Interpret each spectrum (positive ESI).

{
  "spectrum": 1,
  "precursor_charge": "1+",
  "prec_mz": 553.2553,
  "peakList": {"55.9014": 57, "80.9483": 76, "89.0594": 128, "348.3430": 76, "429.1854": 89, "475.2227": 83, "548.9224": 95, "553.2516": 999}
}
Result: Unknown. Retention time: 479 s.

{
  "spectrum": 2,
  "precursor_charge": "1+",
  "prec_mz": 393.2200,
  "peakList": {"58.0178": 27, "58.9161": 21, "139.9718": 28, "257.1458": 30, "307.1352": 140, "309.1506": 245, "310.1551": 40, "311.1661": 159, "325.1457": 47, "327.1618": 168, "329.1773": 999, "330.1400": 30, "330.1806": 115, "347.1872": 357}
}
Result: No confident match or formula. Retention time: 495 s.

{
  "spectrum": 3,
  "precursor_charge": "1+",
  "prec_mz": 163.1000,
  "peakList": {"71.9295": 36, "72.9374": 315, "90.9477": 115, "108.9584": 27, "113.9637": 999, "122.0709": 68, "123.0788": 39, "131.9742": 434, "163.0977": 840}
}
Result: Unassigned. Retention time: 526 s.

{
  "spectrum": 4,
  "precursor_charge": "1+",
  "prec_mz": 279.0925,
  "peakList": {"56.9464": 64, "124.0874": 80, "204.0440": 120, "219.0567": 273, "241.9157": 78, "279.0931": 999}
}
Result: Unassigned. Retention time: 561 s.

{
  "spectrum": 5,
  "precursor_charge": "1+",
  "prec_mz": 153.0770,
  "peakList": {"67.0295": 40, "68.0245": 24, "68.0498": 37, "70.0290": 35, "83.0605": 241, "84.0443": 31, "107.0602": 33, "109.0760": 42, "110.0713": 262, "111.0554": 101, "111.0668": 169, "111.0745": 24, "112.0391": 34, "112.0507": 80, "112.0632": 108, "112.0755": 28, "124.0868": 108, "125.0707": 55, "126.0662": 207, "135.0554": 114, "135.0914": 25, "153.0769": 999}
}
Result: Ion formula C6H9N4O+; adduct and structure open. Retention time: 704 s.

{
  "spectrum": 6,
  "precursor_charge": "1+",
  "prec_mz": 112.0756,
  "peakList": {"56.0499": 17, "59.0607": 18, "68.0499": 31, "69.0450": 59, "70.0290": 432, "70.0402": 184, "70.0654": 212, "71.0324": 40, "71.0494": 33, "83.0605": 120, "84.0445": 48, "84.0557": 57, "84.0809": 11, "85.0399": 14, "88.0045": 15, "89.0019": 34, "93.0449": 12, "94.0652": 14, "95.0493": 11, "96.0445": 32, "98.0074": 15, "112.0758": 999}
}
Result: Assigned ions: 84.0445 C4H6NO+, 71.0494 C4H7O+, 70.0654 C4H8N+, 70.0290 C3H4NO+. Ion C6H10NO+, likely [M+H]+ of C6H9NO; structure open. Retention time: 705 s.
Structure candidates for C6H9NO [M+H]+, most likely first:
  N-Vinyl-2-pyrrolidone, C=CN1CCCC1=O (8%)
  2-methyl-3,5-dihydro-2H-pyridin-4-one, CC1CC(=O)CC=N1 (5%)
  Cc1nc(C)c(C)o1 (4%)
  4-[(E)-prop-1-enyl]azetidin-2-one, CC=CC1CC(=O)N1 (3%)
  other (80%)

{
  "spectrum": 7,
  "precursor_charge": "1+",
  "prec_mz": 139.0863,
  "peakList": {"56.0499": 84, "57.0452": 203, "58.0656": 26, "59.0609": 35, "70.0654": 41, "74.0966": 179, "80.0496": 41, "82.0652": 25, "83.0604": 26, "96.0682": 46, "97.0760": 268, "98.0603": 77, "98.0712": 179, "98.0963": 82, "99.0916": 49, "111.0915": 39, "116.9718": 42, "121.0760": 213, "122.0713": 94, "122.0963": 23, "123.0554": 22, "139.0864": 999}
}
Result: Best ion formula, uncertain: C7H11N2O+. Retention time: 707 s.

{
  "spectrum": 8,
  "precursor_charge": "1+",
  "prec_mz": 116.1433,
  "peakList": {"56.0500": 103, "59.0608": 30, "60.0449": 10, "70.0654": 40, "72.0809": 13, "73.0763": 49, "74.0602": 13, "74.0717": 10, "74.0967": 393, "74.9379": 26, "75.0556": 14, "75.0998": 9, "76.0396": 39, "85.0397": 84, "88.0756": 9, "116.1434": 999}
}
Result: Ion C7H18N+, likely [M+H]+ of C7H17N; structure open. Class: Organonitrogen compounds. Retention time: 709 s.
Structure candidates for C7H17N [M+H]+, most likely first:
  N-methyl-N-propan-2-ylpropan-2-amine, CC(C)N(C)C(C)C (10%)
  other (90%)

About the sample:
Organism or sample type: Homo sapiens
MS platform: Q Exactive
Material: saliva
Time: 16:00 h
Extract: 80% methanol
Data set: SEED - Saliva Dataset
Tags: saliva, human, SEED
Accession: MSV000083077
